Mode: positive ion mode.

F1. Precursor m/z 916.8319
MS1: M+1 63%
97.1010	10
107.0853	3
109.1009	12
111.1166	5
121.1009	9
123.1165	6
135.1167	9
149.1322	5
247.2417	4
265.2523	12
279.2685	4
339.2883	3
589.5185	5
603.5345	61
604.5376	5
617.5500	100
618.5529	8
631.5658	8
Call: Lipid: TG 55:3 (C58H106O6, [M+NH4]+). Retention time: 21.3 min. Energy setting: 30.
Peaks: 631.5658 C41H75O4+ | 617.5500 C40H73O4+ | 603.5345 C39H71O4+ | 589.5185 C38H69O4+ | 265.2523 C18H33O+ | 149.1322 C11H17+ | 135.1167 C10H15+ | 123.1165 C9H15+ | 121.1009 C9H13+ | 111.1166 C8H15+ | 109.1009 C8H13+ | 97.1010 C7H13+

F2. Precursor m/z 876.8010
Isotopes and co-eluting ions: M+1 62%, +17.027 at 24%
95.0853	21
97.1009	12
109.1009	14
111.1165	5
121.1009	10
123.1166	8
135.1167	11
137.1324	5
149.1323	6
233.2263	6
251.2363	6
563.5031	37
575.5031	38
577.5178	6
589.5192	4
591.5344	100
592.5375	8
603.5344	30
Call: [M+NH4]+ of TG 52:2, C55H102O6 (rule-based lipid annotation). Retention time: 21.3 min. Energy setting: 30.
Peaks: 603.5344 C39H71O4+ | 591.5344 C38H71O4+ | 589.5192 C38H69O4+ | 577.5178 C37H69O4+ | 575.5031 C37H67O4+ | 563.5031 C36H67O4+ | 251.2363 C17H31O+ | 233.2263 C17H29+ | 149.1323 C11H17+ | 137.1324 C10H17+ | 135.1167 C10H15+ | 123.1166 C9H15+ | 121.1009 C9H13+ | 111.1165 C8H15+ | 109.1009 C8H13+ | 97.1009 C7H13+ | 95.0853 C7H11+

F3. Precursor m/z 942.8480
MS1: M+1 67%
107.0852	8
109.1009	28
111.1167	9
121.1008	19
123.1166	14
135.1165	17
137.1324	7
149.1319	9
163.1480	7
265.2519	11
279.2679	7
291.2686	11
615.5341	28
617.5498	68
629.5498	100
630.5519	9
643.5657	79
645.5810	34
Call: [M+NH4]+ of TG 57:4, C60H108O6 (rule-based lipid annotation). Sum composition; the individual chains are not resolved. Retention time: 21.3 min. Energy setting: 30.
Peaks: 645.5810 C42H77O4+ | 643.5657 C42H75O4+ | 629.5498 C41H73O4+ | 617.5498 C40H73O4+ | 615.5341 C40H71O4+ | 291.2686 C20H35O+ | 279.2679 C19H35O+ | 265.2519 C18H33O+ | 163.1480 C12H19+ | 149.1319 C11H17+ | 137.1324 C10H17+ | 135.1165 C10H15+ | 123.1166 C9H15+ | 121.1008 C9H13+ | 111.1167 C8H15+ | 109.1009 C8H13+ | 107.0852 C8H11+

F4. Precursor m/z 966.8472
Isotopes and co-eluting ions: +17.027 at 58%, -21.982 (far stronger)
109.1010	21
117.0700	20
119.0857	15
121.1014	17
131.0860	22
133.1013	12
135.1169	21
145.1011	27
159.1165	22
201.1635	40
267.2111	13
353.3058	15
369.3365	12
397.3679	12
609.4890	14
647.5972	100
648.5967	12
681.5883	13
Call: C62H112NO6+; most likely C62H108O6 as [M+NH4]+. No structure assigned. Class: Glycerolipids. (p = 0.99). Retention time: 21.3 min. Energy setting: 30.
Peaks: 647.5972 C42H79O4+ | 397.3679 C25H49O3+ | 369.3365 C23H45O3+ | 267.2111 C20H27+ | 201.1635 C15H21+ | 159.1165 C12H15+ | 145.1011 C11H13+ | 135.1169 C10H15+ | 133.1013 C10H13+ | 131.0860 C10H11+ | 121.1014 C9H13+ | 119.0857 C9H11+ | 117.0700 C9H9+ | 109.1010 C8H13+

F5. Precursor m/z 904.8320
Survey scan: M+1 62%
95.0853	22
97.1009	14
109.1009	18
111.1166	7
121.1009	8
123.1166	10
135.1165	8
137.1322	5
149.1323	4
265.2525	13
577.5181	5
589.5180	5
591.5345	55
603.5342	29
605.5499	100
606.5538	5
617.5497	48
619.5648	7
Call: [M+NH4]+ of TG 54:2, C57H106O6 (rule-based lipid annotation). Only the total of carbons and double bonds is known. Retention time: 21.3 min. Energy setting: 30.
Peaks: 619.5648 C40H75O4+ | 617.5497 C40H73O4+ | 605.5499 C39H73O4+ | 603.5342 C39H71O4+ | 591.5345 C38H71O4+ | 589.5180 C38H69O4+ | 577.5181 C37H69O4+ | 265.2525 C18H33O+ | 149.1323 C11H17+ | 137.1322 C10H17+ | 135.1165 C10H15+ | 123.1166 C9H15+ | 121.1009 C9H13+ | 111.1166 C8H15+ | 109.1009 C8H13+ | 97.1009 C7H13+ | 95.0853 C7H11+

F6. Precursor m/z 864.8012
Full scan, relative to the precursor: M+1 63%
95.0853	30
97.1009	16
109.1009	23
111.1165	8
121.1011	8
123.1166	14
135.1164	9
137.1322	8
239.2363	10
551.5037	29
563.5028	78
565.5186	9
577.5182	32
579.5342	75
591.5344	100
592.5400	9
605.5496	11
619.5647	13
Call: triacylglycerol; TG 51:1; C54H102O6; [M+NH4]+. Sum composition; the individual chains are not resolved. Retention time: 21.3 min. Energy setting: 30.
Peaks: 619.5647 C40H75O4+ | 605.5496 C39H73O4+ | 591.5344 C38H71O4+ | 579.5342 C37H71O4+ | 577.5182 C37H69O4+ | 565.5186 C36H69O4+ | 563.5028 C36H67O4+ | 551.5037 C35H67O4+ | 239.2363 C16H31O+ | 137.1322 C10H17+ | 135.1164 C10H15+ | 123.1166 C9H15+ | 121.1011 C9H13+ | 111.1165 C8H15+ | 109.1009 C8H13+ | 97.1009 C7H13+ | 95.0853 C7H11+

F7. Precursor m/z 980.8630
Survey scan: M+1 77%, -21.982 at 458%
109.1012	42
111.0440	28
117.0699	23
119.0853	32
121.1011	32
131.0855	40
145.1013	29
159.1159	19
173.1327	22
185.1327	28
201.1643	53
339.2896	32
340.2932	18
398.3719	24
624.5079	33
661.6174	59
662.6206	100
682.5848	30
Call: The ion is C63H114NO6+. Class: Glycerolipids. (p = 0.95). Retention time: 21.3 min. Energy setting: 30.
Peaks: 662.6206 C46H80NO+ | 339.2896 C21H39O3+ | 201.1643 C15H21+ | 185.1327 C14H17+ | 173.1327 C13H17+ | 159.1159 C12H15+ | 145.1013 C11H13+ | 131.0855 C10H11+ | 121.1011 C9H13+ | 119.0853 C9H11+ | 117.0699 C9H9+ | 111.0440 C6H7O2+ | 109.1012 C8H13+

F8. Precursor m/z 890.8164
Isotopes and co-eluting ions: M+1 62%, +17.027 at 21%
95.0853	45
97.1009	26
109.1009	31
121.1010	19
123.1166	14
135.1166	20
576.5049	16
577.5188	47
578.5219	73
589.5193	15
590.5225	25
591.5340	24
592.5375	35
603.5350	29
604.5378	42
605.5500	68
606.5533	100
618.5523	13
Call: triacylglycerol; TG 53:2; C56H104O6; [M+NH4]+. Sum composition; the individual chains are not resolved. Retention time: 21.4 min. Energy setting: 30.
Peaks: 605.5500 C39H73O4+ | 603.5350 C39H71O4+ | 591.5340 C38H71O4+ | 589.5193 C38H69O4+ | 577.5188 C37H69O4+ | 135.1166 C10H15+ | 123.1166 C9H15+ | 121.1010 C9H13+ | 109.1009 C8H13+ | 97.1009 C7H13+ | 95.0853 C7H11+

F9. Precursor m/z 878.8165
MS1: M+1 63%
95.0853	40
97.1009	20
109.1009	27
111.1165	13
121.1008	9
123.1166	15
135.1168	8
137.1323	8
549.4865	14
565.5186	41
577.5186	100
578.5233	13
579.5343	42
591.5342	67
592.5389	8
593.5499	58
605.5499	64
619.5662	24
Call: Lipid: TG 52:1 (C55H104O6, [M+NH4]+). Retention time: 21.4 min. Energy setting: 30.
Peaks: 619.5662 C40H75O4+ | 605.5499 C39H73O4+ | 593.5499 C38H73O4+ | 591.5342 C38H71O4+ | 579.5343 C37H71O4+ | 577.5186 C37H69O4+ | 565.5186 C36H69O4+ | 549.4865 C35H65O4+ | 137.1323 C10H17+ | 135.1168 C10H15+ | 123.1166 C9H15+ | 121.1008 C9H13+ | 111.1165 C8H15+ | 109.1009 C8H13+ | 97.1009 C7H13+ | 95.0853 C7H11+

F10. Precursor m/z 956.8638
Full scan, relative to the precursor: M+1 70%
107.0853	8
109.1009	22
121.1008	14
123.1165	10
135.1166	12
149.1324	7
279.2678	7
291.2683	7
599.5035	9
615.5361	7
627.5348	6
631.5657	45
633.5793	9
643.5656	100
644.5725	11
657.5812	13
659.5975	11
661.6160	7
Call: triacylglycerol; TG 58:4; C61H110O6; [M+NH4]+. Retention time: 21.4 min. Energy setting: 30.
Peaks: 659.5975 C43H79O4+ | 657.5812 C43H77O4+ | 644.5725 C42H76O4+• | 643.5656 C42H75O4+ | 633.5793 C41H77O4+ | 631.5657 C41H75O4+ | 627.5348 C41H71O4+ | 599.5035 C39H67O4+ | 291.2683 C20H35O+ | 279.2678 C19H35O+ | 149.1324 C11H17+ | 135.1166 C10H15+ | 123.1165 C9H15+ | 121.1008 C9H13+ | 109.1009 C8H13+ | 107.0853 C8H11+

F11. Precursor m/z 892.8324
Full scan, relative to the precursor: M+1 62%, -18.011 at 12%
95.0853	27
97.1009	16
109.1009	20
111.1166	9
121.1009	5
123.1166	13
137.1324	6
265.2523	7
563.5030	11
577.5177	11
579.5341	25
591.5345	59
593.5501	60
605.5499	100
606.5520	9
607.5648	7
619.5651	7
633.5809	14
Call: [M+NH4]+ of TG 53:1, C56H106O6 (rule-based lipid annotation). Sum composition; the individual chains are not resolved. Retention time: 21.4 min. Energy setting: 30.
Peaks: 633.5809 C41H77O4+ | 619.5651 C40H75O4+ | 607.5648 C39H75O4+ | 605.5499 C39H73O4+ | 593.5501 C38H73O4+ | 591.5345 C38H71O4+ | 579.5341 C37H71O4+ | 577.5177 C37H69O4+ | 563.5030 C36H67O4+ | 265.2523 C18H33O+ | 137.1324 C10H17+ | 123.1166 C9H15+ | 121.1009 C9H13+ | 111.1166 C8H15+ | 109.1009 C8H13+ | 97.1009 C7H13+ | 95.0853 C7H11+

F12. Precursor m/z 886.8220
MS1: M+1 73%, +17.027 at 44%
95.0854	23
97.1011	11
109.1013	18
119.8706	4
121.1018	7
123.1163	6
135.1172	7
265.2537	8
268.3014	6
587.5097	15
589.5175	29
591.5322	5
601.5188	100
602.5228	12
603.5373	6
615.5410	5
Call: C57H108NO5+; most likely C57H104O5 as [M+NH4]+. No structure assigned. Class: Glycerolipids. (p = 0.94). Retention time: 21.4 min. Energy setting: 30.
Peaks: 601.5188 C39H69O4+ | 591.5322 C38H71O4+ | 589.5175 C38H69O4+ | 135.1172 C10H15+ | 123.1163 C9H15+ | 121.1018 C9H13+ | 109.1013 C8H13+ | 97.1011 C7H13+ | 95.0854 C7H11+

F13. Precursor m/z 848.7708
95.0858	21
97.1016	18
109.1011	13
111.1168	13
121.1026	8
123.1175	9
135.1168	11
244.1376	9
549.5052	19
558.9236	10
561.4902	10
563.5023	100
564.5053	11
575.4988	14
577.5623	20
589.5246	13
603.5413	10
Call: Ion formula probably C53H102NO6+. Retention time: 21.4 min. Energy setting: 30.
Peaks: 563.5023 C36H67O4+ | 135.1168 C10H15+ | 123.1175 C9H15+ | 111.1168 C8H15+ | 109.1011 C8H13+ | 97.1016 C7H13+ | 95.0858 C7H11+

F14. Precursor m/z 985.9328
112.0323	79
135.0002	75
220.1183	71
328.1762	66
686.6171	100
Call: No confident match or formula. Retention time: 21.4 min. Energy setting: 30.

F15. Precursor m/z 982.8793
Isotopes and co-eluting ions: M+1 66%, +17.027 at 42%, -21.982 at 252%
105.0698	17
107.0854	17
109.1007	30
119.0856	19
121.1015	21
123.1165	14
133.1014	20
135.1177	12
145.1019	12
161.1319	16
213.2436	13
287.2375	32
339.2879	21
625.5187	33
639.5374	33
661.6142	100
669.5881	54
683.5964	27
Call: The ion is C63H116NO6+. Class: Glycerolipids. (p = 0.99). Retention time: 21.4 min. Energy setting: 30.
Peaks: 683.5964 C45H79O4+ | 661.6142 C46H79NO+• | 625.5187 C41H69O4+ | 339.2879 C21H39O3+ | 161.1319 C12H17+ | 133.1014 C10H13+ | 123.1165 C9H15+ | 121.1015 C9H13+ | 119.0856 C9H11+ | 109.1007 C8H13+ | 107.0854 C8H11+ | 105.0698 C8H9+

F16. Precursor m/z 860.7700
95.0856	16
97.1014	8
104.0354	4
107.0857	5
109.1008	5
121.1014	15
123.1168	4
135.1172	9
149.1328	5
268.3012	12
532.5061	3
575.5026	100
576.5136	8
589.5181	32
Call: C54H102NO6+; most likely C54H98O6 as [M+NH4]+. No structure assigned. Class: Glycerolipids. (p = 0.94). Retention time: 21.4 min. Energy setting: 30.
Peaks: 589.5181 C38H69O4+ | 575.5026 C37H67O4+ | 149.1328 C11H17+ | 135.1172 C10H15+ | 123.1168 C9H15+ | 121.1014 C9H13+ | 109.1008 C8H13+ | 107.0857 C8H11+ | 97.1014 C7H13+ | 95.0856 C7H11+

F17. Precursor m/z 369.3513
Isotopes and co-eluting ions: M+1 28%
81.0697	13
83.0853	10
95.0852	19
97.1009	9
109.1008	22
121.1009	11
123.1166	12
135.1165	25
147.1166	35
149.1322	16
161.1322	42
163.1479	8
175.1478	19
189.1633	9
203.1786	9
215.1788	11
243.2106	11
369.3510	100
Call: The ion is C27H45+. Class: Steroids and steroid derivatives. (p = 1.00). Retention time: 21.5 min. Energy setting: 30.
Peaks: 369.3510 C27H45+ (precursor) | 243.2106 C18H27+ (C9H18 lost) | 215.1788 C16H23+ (C11H22 lost) | 203.1786 C15H23+ (C12H22 lost) | 189.1633 C14H21+ (C13H24 lost) | 175.1478 C13H19+ (C14H26 lost) | 163.1479 C12H19+ | 161.1322 C12H17+ | 149.1322 C11H17+ | 147.1166 C11H15+ | 135.1165 C10H15+ | 123.1166 C9H15+ | 121.1009 C9H13+ | 109.1008 C8H13+ | 97.1009 C7H13+ | 95.0852 C7H11+ | 83.0853 C6H11+ | 81.0697 C6H9+

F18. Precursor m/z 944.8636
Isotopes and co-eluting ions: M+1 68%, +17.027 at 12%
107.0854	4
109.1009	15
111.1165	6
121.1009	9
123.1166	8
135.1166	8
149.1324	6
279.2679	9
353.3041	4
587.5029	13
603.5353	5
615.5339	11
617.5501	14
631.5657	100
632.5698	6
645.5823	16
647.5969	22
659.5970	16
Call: Lipid: TG 57:3 (C60H110O6, [M+NH4]+). Retention time: 21.5 min. Energy setting: 30.
Peaks: 659.5970 C43H79O4+ | 647.5969 C42H79O4+ | 645.5823 C42H77O4+ | 631.5657 C41H75O4+ | 617.5501 C40H73O4+ | 615.5339 C40H71O4+ | 603.5353 C39H71O4+ | 587.5029 C38H67O4+ | 279.2679 C19H35O+ | 149.1324 C11H17+ | 135.1166 C10H15+ | 123.1166 C9H15+ | 121.1009 C9H13+ | 111.1165 C8H15+ | 109.1009 C8H13+

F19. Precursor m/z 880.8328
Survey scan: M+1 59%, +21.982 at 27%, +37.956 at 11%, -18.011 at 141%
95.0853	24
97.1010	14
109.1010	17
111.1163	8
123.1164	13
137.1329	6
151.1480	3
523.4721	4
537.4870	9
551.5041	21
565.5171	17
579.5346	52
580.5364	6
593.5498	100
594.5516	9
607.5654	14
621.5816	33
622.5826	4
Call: Lipid: TG 52:0 (C55H106O6, [M+NH4]+). Retention time: 21.5 min. Energy setting: 30.
Peaks: 621.5816 C40H77O4+ | 607.5654 C39H75O4+ | 593.5498 C38H73O4+ | 579.5346 C37H71O4+ | 565.5171 C36H69O4+ | 537.4870 C34H65O4+ | 523.4721 C33H63O4+ | 137.1329 C10H17+ | 123.1164 C9H15+ | 111.1163 C8H15+ | 109.1010 C8H13+ | 97.1010 C7H13+ | 95.0853 C7H11+

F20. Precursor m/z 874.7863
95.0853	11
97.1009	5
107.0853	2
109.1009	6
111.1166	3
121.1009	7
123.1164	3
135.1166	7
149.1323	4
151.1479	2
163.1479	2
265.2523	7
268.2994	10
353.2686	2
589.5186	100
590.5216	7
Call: Ion formula probably C55H104NO6+. Retention time: 21.5 min. Energy setting: 30.
Peaks: 589.5186 C38H69O4+ | 268.2994 C18H38N+ | 265.2523 C18H33O+ | 135.1166 C10H15+ | 121.1009 C9H13+ | 109.1009 C8H13+ | 97.1009 C7H13+ | 95.0853 C7H11+

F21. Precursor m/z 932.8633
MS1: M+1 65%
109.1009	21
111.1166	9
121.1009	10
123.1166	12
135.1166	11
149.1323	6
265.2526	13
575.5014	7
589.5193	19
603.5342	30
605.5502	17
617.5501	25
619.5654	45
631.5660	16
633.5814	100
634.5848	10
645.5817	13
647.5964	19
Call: triacylglycerol; TG 56:2; C59H110O6; [M+NH4]+. Only the total of carbons and double bonds is known. Retention time: 21.5 min. Energy setting: 30.
Peaks: 647.5964 C42H79O4+ | 645.5817 C42H77O4+ | 633.5814 C41H77O4+ | 631.5660 C41H75O4+ | 619.5654 C40H75O4+ | 617.5501 C40H73O4+ | 605.5502 C39H73O4+ | 603.5342 C39H71O4+ | 589.5193 C38H69O4+ | 575.5014 C37H67O4+ | 265.2526 C18H33O+ | 149.1323 C11H17+ | 135.1166 C10H15+ | 123.1166 C9H15+ | 121.1009 C9H13+ | 111.1166 C8H15+ | 109.1009 C8H13+

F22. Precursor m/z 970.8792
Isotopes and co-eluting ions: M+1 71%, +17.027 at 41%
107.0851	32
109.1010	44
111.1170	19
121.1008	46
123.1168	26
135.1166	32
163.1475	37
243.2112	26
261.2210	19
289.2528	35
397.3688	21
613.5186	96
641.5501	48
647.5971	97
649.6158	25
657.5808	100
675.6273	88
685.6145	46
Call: The ion is C62H116NO6+. Class: Glycerolipids. (p = 0.99). Retention time: 21.5 min. Energy setting: 30.
Peaks: 675.6273 C44H83O4+ | 657.5808 C43H77O4+ | 649.6158 C45H79NO+• | 647.5971 C42H79O4+ | 641.5501 C42H73O4+ | 613.5186 C40H69O4+ | 397.3688 C28H47N+• | 289.2528 C20H33O+ | 261.2210 C18H29O+ | 243.2112 C18H27+ | 163.1475 C12H19+ | 135.1166 C10H15+ | 123.1168 C9H15+ | 121.1008 C9H13+ | 111.1170 C8H15+ | 109.1010 C8H13+ | 107.0851 C8H11+

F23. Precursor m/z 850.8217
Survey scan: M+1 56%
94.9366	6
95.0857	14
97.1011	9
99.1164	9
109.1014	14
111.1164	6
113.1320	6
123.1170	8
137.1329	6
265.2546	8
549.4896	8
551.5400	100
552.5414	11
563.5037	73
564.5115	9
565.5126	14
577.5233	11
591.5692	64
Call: Ion formula probably C54H108NO5+. Retention time: 21.5 min. Energy setting: 30.
Peaks: 591.5692 C39H75O3+ | 551.5400 C36H71O3+ | 137.1329 C10H17+ | 123.1170 C9H15+ | 113.1320 C8H17+ | 111.1164 C8H15+ | 109.1014 C8H13+ | 99.1164 C7H15+ | 97.1011 C7H13+ | 95.0857 C7H11+

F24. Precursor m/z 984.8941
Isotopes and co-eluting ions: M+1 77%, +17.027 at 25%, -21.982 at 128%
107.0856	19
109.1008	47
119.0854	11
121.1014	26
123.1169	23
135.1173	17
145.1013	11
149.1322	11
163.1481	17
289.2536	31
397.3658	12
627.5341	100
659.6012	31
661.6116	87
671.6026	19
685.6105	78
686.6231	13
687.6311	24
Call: Ion formula probably C63H118NO6+. Retention time: 21.5 min. Energy setting: 30.
Peaks: 685.6105 C45H81O4+ | 661.6116 C43H81O4+ | 627.5341 C41H71O4+ | 397.3658 C25H49O3+ | 163.1481 C12H19+ | 149.1322 C11H17+ | 145.1013 C11H13+ | 135.1173 C10H15+ | 123.1169 C9H15+ | 121.1014 C9H13+ | 119.0854 C9H11+ | 109.1008 C8H13+ | 107.0856 C8H11+

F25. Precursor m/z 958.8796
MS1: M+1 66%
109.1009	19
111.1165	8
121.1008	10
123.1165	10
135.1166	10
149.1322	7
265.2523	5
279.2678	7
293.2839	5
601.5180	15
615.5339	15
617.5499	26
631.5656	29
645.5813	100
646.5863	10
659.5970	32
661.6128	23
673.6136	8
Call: triacylglycerol; TG 58:3; C61H112O6; [M+NH4]+. Only the total of carbons and double bonds is known. Retention time: 21.5 min. Energy setting: 30.
Peaks: 661.6128 C43H81O4+ | 659.5970 C43H79O4+ | 645.5813 C42H77O4+ | 631.5656 C41H75O4+ | 617.5499 C40H73O4+ | 615.5339 C40H71O4+ | 601.5180 C39H69O4+ | 293.2839 C20H37O+ | 279.2678 C19H35O+ | 265.2523 C18H33O+ | 149.1322 C11H17+ | 135.1166 C10H15+ | 123.1165 C9H15+ | 121.1008 C9H13+ | 111.1165 C8H15+ | 109.1009 C8H13+

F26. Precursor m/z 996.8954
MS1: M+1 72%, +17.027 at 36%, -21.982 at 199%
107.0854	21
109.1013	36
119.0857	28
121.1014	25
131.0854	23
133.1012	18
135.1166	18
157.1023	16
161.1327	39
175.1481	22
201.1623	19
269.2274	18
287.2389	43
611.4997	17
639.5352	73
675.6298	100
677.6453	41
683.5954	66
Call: The ion is C64H118NO6+. Class: Glycerolipids. (p = 1.00). Retention time: 21.5 min. Energy setting: 30.
Peaks: 683.5954 C45H79O4+ | 677.6453 C47H83NO+• | 675.6298 C47H81NO+• | 639.5352 C42H71O4+ | 175.1481 C13H19+ | 161.1327 C12H17+ | 135.1166 C10H15+ | 133.1012 C10H13+ | 131.0854 C10H11+ | 121.1014 C9H13+ | 119.0857 C9H11+ | 109.1013 C8H13+ | 107.0854 C8H11+

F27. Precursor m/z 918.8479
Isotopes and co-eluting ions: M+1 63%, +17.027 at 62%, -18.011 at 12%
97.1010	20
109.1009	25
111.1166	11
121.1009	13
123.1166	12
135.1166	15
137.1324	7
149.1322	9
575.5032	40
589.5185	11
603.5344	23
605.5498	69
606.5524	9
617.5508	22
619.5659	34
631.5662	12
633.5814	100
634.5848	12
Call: Lipid: TG 55:2 (C58H108O6, [M+NH4]+). Sum composition; the individual chains are not resolved. Retention time: 21.6 min. Energy setting: 30.
Peaks: 633.5814 C41H77O4+ | 631.5662 C41H75O4+ | 619.5659 C40H75O4+ | 617.5508 C40H73O4+ | 605.5498 C39H73O4+ | 603.5344 C39H71O4+ | 589.5185 C38H69O4+ | 575.5032 C37H67O4+ | 149.1322 C11H17+ | 137.1324 C10H17+ | 135.1166 C10H15+ | 123.1166 C9H15+ | 121.1009 C9H13+ | 111.1166 C8H15+ | 109.1009 C8H13+ | 97.1010 C7H13+

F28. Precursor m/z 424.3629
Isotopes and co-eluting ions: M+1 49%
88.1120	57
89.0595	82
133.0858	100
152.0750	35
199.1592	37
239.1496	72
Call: The ion is C22H50NO6+. Class: Organooxygen compounds. (p = 0.98). Retention time: 21.6 min. Energy setting: 30.

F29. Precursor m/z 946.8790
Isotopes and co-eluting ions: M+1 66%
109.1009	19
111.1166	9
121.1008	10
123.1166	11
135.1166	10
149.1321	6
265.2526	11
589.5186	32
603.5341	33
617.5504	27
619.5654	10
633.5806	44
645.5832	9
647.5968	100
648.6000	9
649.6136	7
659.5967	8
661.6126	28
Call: triacylglycerol; TG 57:2; C60H112O6; [M+NH4]+. Sum composition; the individual chains are not resolved. Retention time: 21.6 min. Energy setting: 30.
Peaks: 661.6126 C43H81O4+ | 659.5967 C43H79O4+ | 649.6136 C42H81O4+ | 647.5968 C42H79O4+ | 633.5806 C41H77O4+ | 619.5654 C40H75O4+ | 617.5504 C40H73O4+ | 603.5341 C39H71O4+ | 589.5186 C38H69O4+ | 265.2526 C18H33O+ | 149.1321 C11H17+ | 135.1166 C10H15+ | 123.1166 C9H15+ | 121.1008 C9H13+ | 111.1166 C8H15+ | 109.1009 C8H13+

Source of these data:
Organism: Caenorhabditis elegans
MS platform: Thermo Orbitrap ID-X Tribrid
Genotype: wild type
Method: positive mode lipidomics, C18
Material: whole worms (day 1 adults)
Medium: NGM plates with OP50, 51 mM NaCl
Time: day 1 adult
Sample metadata: sample source: C.Elegans tissue
Project: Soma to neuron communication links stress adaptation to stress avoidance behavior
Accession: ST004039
